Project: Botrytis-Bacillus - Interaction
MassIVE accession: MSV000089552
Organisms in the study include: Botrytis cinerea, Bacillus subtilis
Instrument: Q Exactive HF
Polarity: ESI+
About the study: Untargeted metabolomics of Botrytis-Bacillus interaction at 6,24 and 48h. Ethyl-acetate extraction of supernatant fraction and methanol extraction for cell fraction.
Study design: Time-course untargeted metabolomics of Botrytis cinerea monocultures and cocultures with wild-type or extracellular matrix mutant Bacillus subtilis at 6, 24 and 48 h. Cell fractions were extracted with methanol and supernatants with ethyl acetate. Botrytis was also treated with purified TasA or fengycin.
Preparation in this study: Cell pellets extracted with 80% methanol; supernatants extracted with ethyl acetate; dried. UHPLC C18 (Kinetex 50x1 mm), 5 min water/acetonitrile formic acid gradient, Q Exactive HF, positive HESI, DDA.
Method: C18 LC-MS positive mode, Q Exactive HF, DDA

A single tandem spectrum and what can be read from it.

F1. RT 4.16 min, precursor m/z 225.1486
55.0549 2 C4H7+
81.0704 3 C6H9+
89.9065 2
95.0860 2 C7H11+
112.9729 1
123.1167 2 C9H15+
129.8652 2
163.1934 2
225.1483 100 precursor
Interpretation: Ion formula C13H21O3+; adduct and structure open. Confidence 0.96.
Possible structures for C13H20O3 [M+H]+ (probability): CC1=C(C2(C=O)OCCO2)C(C)(C)CCC1 9%; CC(=O)OCC(=O)C1C2CCC(C2)C1(C)C 5%; ethyl 1-but-3-enyl-2-oxocyclohexane-1-carboxylate, C=CCCC1(C(=O)OCC)CCCCC1=O 5%; prop-1-en-2-yl (2,6,6-trimethylcyclohexen-1-yl) carbonate, C=C(C)OC(=O)OC1=C(C)CCCC1(C)C 3%; other 78%
